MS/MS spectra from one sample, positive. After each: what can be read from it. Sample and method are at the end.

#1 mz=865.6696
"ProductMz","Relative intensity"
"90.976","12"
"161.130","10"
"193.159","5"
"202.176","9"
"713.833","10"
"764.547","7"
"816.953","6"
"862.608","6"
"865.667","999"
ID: Unknown.

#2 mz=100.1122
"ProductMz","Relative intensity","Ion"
"41.039","135","C3H5+"
"44.050","999","C2H6N+"
"55.054","873","C4H7+"
"55.934","40",""
"56.050","131","C3H6N+"
"58.029","602",""
"58.065","260","C3H8N+"
"58.995","48",""
"69.034","134",""
"71.048","57",""
"71.928","201",""
"71.952","76",""
"72.046","68",""
"72.081","438","C4H10N+"
"72.936","333",""
"83.086","149","C6H11+"
"98.060","73",""
"100.112","536","C6H14N+ precursor"
ID: Likely formula C6H13N ([M+H]+, ion C6H14N+). (p = 0.96).
Possible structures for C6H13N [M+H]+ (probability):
CC1CCCCN1 0.13
Cyclohexylamine, NC1CCCCC1 0.06
2,5-dimethylpyrrolidine, CC1CCC(C)N1 0.03
not listed 0.78

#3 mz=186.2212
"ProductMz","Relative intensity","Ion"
"41.039","152","C3H5+"
"56.941","17",""
"57.070","401","C4H9+"
"60.936","9",""
"74.097","139","C4H12N+"
"82.957","11",""
"83.929","25",""
"86.060","15",""
"86.096","12",""
"128.144","35",""
"130.158","387","C8H20N+"
"140.139","14",""
"186.221","999","C12H28N+ precursor"
ID: Ion formula C12H28N+; adduct and structure open. Class: Organonitrogen compounds. (p = 1.00).

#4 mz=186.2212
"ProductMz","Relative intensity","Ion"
"41.038","138","C3H5+"
"55.934","14",""
"57.070","312","C4H9+"
"72.081","18","C4H10N+"
"74.096","201","C4H12N+"
"100.955","8",""
"128.141","54",""
"130.158","332","C8H20N+"
"131.160","9",""
"158.093","27",""
"186.220","999","C12H28N+ precursor"
ID: Ion formula C12H28N+; adduct and structure open. Class: Organonitrogen compounds. (p = 1.00).

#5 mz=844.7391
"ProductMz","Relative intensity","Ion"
"81.070","44","C6H9+"
"109.100","41","C8H13+"
"237.219","43",""
"261.220","193","C18H29O+"
"263.237","69","C18H31O+"
"313.270","55",""
"317.244","88",""
"339.285","51",""
"521.458","60","C33H61O4+"
"545.455","598","C35H61O4+"
"546.460","39",""
"547.471","726","C35H63O4+"
"548.477","57",""
"549.487","999","C35H65O4+"
"550.494","139",""
"571.469","506","C37H63O4+"
"572.479","75",""
"573.488","346","C37H65O4+"
"574.487","58",""
"575.500","260","C37H67O4+"
"576.504","60",""
"599.504","545","C39H67O4+"
"600.505","107",""
"601.515","124","C39H69O4+"
"809.696","88",""
"827.707","422","C53H95O6+"
"828.713","113",""
"844.734","901","C53H98NO6+ precursor"
ID: Lipid: TG 50:4 (C53H94O6, [M+NH4]+).

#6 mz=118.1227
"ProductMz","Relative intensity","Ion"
"41.039","33",""
"42.034","26",""
"44.050","999","C2H6N+"
"45.034","341","C2H5O+"
"46.066","91","C2H8N+"
"55.934","32",""
"58.065","273","C3H8N+"
"59.073","153",""
"72.081","542","C4H10N+"
"74.096","217","C4H12N+"
"76.933","26",""
"90.091","33",""
"100.111","445","C6H14N+"
"118.122","260","C6H16NO+ precursor"
ID: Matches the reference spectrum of N,N-Diethylethanolamine. Formula C6H15NO, ion [M+H]+, structure CCN(CC)CCO. Compound class: Organic nitrogen compounds > Organonitrogen compounds. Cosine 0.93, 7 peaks.

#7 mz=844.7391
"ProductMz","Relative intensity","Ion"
"95.086","74","C7H11+"
"109.100","43","C8H13+"
"135.118","53",""
"235.205","47","C16H27O+"
"261.221","198","C18H29O+"
"262.223","47",""
"278.252","34",""
"285.240","59","C17H33O3+"
"313.271","44",""
"339.287","36",""
"545.457","469","C35H61O4+"
"546.458","81",""
"547.472","556","C35H63O4+"
"548.477","55",""
"549.487","831","C35H65O4+"
"550.489","138",""
"571.469","669","C37H63O4+"
"572.475","84",""
"573.487","418","C37H65O4+"
"574.488","84",""
"575.503","144","C37H67O4+"
"599.500","538","C39H67O4+"
"600.501","79",""
"601.517","93","C39H69O4+"
"809.698","51","C53H93O5+"
"827.708","339","C53H95O6+"
"828.710","122",""
"844.736","999","C53H98NO6+ precursor"
ID: Level 3: TG 50:4 | C53H94O6 | [M+NH4]+.

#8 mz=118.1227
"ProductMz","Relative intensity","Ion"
"42.034","26",""
"44.050","999","C2H6N+"
"45.034","540","C2H5O+"
"46.066","105","C2H8N+"
"58.065","265","C3H8N+"
"59.073","111",""
"72.081","557","C4H10N+"
"72.937","65",""
"74.097","252","C4H12N+"
"100.112","493","C6H14N+"
"118.122","316","C6H16NO+ precursor"
ID: [M+H]+ of N,N-Diethylethanolamine (C6H15NO); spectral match. CCN(CC)CCO. Compound class: Organic nitrogen compounds / Organonitrogen compounds. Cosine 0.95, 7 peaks.

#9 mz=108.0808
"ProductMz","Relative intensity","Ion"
"41.040","77",""
"42.035","14","C2H4N+"
"50.016","13",""
"56.048","14",""
"65.039","132","C5H5+"
"67.054","246","C5H7+"
"80.050","112","C5H6N+"
"81.056","11",""
"81.068","15",""
"91.053","33",""
"92.051","79",""
"93.056","66","C6H7N+•"
"106.064","7",""
"108.080","999","C7H10N+ precursor"
ID: Neutral formula C7H9N ([M+H]+); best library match 2,6-Dimethylpyridine, SMILES Cc1cccc(C)n1. Belongs to Organoheterocyclic compounds / Pyridines and derivatives. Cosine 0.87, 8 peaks.

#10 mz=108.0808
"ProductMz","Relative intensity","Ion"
"41.039","218","C3H5+"
"41.067","6",""
"42.034","23","C2H4N+"
"53.036","10",""
"63.000","32",""
"65.039","100","C5H5+"
"67.054","228","C5H7+"
"79.052","31",""
"80.049","103","C5H6N+"
"81.057","56",""
"92.049","171","C6H6N+"
"93.057","139","C6H7N+•"
"108.081","999","C7H10N+ precursor"
ID: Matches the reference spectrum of 2,6-Dimethylpyridine. Formula C7H9N, ion [M+H]+, structure Cc1cccc(C)n1. (Organoheterocyclic compounds / Pyridines and derivatives). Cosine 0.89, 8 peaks.

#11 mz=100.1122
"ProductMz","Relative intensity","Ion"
"41.038","193","C3H5+"
"42.033","28",""
"43.054","90","C3H7+"
"44.050","943","C2H6N+"
"55.055","999","C4H7+"
"55.936","70",""
"56.049","47","C3H6N+"
"58.029","515",""
"69.033","94",""
"70.065","107","C4H8N+"
"71.060","48",""
"71.930","370",""
"72.082","114","C4H10N+"
"72.937","201",""
"82.064","40",""
"83.084","33",""
"100.112","404","C6H14N+ precursor"
ID: Likely formula C6H13N ([M+H]+, ion C6H14N+). (p = 0.96).
Possible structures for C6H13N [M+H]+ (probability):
CC1CCCCN1 0.13
Cyclohexylamine, NC1CCCCC1 0.06
2,5-dimethylpyrrolidine, CC1CCC(C)N1 0.03
not listed 0.78

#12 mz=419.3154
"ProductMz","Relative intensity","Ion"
"43.055","99","C3H7+"
"57.070","480","C4H9+"
"58.074","42",""
"64.978","27",""
"65.039","21",""
"71.086","999","C5H11+"
"85.101","259","C6H13+"
"86.102","41",""
"149.023","738","C8H5O3+"
"150.026","92",""
"239.050","40",""
"250.808","27",""
"261.971","46",""
"282.901","26",""
"293.169","23",""
"368.805","32",""
"411.273","25",""
ID: [M+H]+, C26H42O4, CC(CCOC(=O)c1ccccc1C(=O)OCCC(C)CC(C)(C)C)CC(C)(C)C, Bis(3,5,5-trimethylhexyl) phthalate [level 2] Stereochemistry is not determined. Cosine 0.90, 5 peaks.

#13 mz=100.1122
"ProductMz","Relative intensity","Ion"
"41.038","31",""
"44.050","999","C2H6N+"
"45.035","50",""
"55.054","611","C4H7+"
"55.934","79",""
"56.048","64",""
"58.029","518",""
"58.065","31",""
"69.032","171",""
"70.066","43",""
"71.929","263",""
"71.949","43",""
"72.081","149","C4H10N+"
"72.936","69",""
"100.111","250","C6H14N+ precursor"
ID: Likely formula C6H13N ([M+H]+, ion C6H14N+). (p = 0.97).
Possible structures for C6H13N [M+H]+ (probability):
CC1CCCCN1 0.13
Cyclohexylamine, NC1CCCCC1 0.06
2,5-dimethylpyrrolidine, CC1CCC(C)N1 0.03
not listed 0.78

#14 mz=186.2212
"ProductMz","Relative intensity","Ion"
"41.039","75","C3H5+"
"56.964","20",""
"57.070","255","C4H9+"
"69.068","15",""
"74.095","120","C4H12N+"
"86.096","36","C5H12N+"
"98.962","25",""
"111.960","31",""
"128.140","46",""
"130.158","681","C8H20N+"
"186.220","999","C12H28N+ precursor"
ID: Ion formula C12H28N+; adduct and structure open. Class: Organonitrogen compounds. (p = 1.00).

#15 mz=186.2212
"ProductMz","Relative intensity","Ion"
"41.039","159","C3H5+"
"44.049","17","C2H6N+"
"57.070","397","C4H9+"
"58.073","30",""
"72.080","11",""
"74.096","192","C4H12N+"
"86.096","39","C5H12N+"
"91.053","14",""
"96.938","16",""
"128.140","40",""
"130.135","12",""
"130.160","319","C8H20N+"
"186.221","999","C12H28N+ precursor"
ID: Ion formula C12H28N+; adduct and structure open. Class: Organonitrogen compounds. (p = 1.00).

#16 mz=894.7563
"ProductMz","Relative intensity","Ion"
"57.070","29","C4H9+"
"60.081","35",""
"62.060","47",""
"69.069","34","C5H9+"
"109.098","27",""
"149.130","30",""
"187.149","49",""
"203.179","40","C15H23+"
"242.197","34",""
"261.221","70","C18H29O+"
"287.237","52","C20H31O+"
"288.237","30",""
"311.258","44","C19H35O3+"
"333.239","28",""
"337.272","37","C21H37O3+"
"338.273","43",""
"547.469","96","C35H63O4+"
"573.484","319","C37H65O4+"
"574.485","35",""
"595.475","44",""
"597.484","252","C39H65O4+"
"598.489","31",""
"599.502","207","C39H67O4+"
"601.515","52","C39H69O4+"
"623.506","54",""
"758.450","33",""
"877.727","155","C57H97O6+"
"894.748","999","C57H100NO6+ precursor"
ID: Ion formula C57H100NO6+; adduct and structure open. Class: Glycerolipids. (p = 0.96).

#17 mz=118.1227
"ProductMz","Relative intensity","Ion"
"42.034","39",""
"44.050","999","C2H6N+"
"45.034","474","C2H5O+"
"46.066","90",""
"58.066","183","C3H8N+"
"59.073","116",""
"67.936","52",""
"68.934","34",""
"70.065","71","C4H8N+"
"71.930","22",""
"72.081","584","C4H10N+"
"72.937","32",""
"74.097","237","C4H12N+"
"76.932","34",""
"85.938","45",""
"90.093","28",""
"100.112","426","C6H14N+"
"118.122","288","C6H16NO+ precursor"
ID: Level 2: N,N-Diethylethanolamine | C6H15NO | [M+H]+ | CCN(CC)CCO. Compound class: Organonitrogen compounds. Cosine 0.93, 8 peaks.

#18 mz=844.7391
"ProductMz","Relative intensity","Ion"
"81.069","41",""
"151.146","54",""
"163.148","48","C12H19+"
"233.190","40",""
"235.201","41",""
"243.209","98","C18H27+"
"261.219","279",""
"263.239","42",""
"311.261","67",""
"313.268","44",""
"521.455","53","C33H61O4+"
"545.457","239","C35H61O4+"
"546.463","58",""
"547.468","212",""
"548.471","50",""
"549.485","999","C35H65O4+"
"550.492","171",""
"571.471","434","C37H63O4+"
"572.470","65",""
"573.484","327","C37H65O4+"
"575.498","108",""
"599.500","315","C39H67O4+"
"600.506","50",""
"601.518","77","C39H69O4+"
"809.692","37",""
"827.710","166","C53H95O6+"
"828.718","87",""
"844.736","713","C53H98NO6+ precursor"
ID: Level 3: TG 50:4 | C53H94O6 | [M+NH4]+. Sum composition; the individual chains are not resolved.

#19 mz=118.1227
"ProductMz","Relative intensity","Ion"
"41.039","34",""
"44.050","999","C2H6N+"
"45.034","636","C2H5O+"
"46.066","119","C2H8N+"
"58.065","268","C3H8N+"
"59.073","113",""
"59.930","21",""
"71.928","23",""
"72.081","807","C4H10N+"
"74.096","353","C4H12N+"
"76.933","32",""
"91.053","44",""
"100.112","591","C6H14N+"
"118.122","228","C6H16NO+ precursor"
ID: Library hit: N,N-Diethylethanolamine; C6H15NO; [M+H]+; CCN(CC)CCO. (Organonitrogen compounds). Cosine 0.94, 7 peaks.

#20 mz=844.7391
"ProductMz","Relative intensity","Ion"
"57.069","48","C4H9+"
"95.085","44","C7H11+"
"173.133","31",""
"177.160","37",""
"226.947","31",""
"237.220","41","C16H29O+"
"243.209","126",""
"245.226","35",""
"261.222","188",""
"311.260","40",""
"339.287","62","C21H39O3+"
"545.459","204",""
"546.455","47",""
"547.472","170","C35H63O4+"
"549.486","999","C35H65O4+"
"550.488","138",""
"571.472","378","C37H63O4+"
"572.478","78",""
"573.484","259","C37H65O4+"
"574.491","35",""
"575.504","88","C37H67O4+"
"599.501","220","C39H67O4+"
"601.517","60","C39H69O4+"
"603.532","35",""
"809.696","51","C53H93O5+"
"827.710","121","C53H95O6+"
"828.717","51",""
"844.737","500","C53H98NO6+ precursor"
ID: triacylglycerol; TG 50:4; C53H94O6; [M+NH4]+.

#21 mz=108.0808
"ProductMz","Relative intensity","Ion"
"41.038","130","C3H5+"
"53.039","40",""
"65.038","64","C5H5+"
"67.054","265","C5H7+"
"80.049","76","C5H6N+"
"81.057","13",""
"92.048","41","C6H6N+"
"93.055","40",""
"108.081","999","C7H10N+ precursor"
ID: [M+H]+ of C7H9N. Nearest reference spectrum 2,6-Dimethylpyridine, Cc1cccc(C)n1; the fit is partial, so an isomer is as likely. Compound class: Organoheterocyclic compounds > Pyridines and derivatives. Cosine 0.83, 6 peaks.

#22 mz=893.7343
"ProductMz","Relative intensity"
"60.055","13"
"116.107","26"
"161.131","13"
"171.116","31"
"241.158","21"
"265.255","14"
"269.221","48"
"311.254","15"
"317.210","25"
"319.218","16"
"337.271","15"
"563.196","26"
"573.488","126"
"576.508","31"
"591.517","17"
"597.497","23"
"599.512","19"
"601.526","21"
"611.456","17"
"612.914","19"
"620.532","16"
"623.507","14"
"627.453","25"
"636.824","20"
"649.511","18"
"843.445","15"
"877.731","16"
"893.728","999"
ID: Not annotated.

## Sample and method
Sample origin: Homo sapiens
Acquired on: 6545 Q-TOF LC/MS
Study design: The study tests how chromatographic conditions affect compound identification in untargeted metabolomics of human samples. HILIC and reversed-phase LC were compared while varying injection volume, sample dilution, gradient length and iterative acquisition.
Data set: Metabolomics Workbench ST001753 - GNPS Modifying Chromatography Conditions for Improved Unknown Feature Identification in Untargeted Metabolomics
Keywords: GNPS
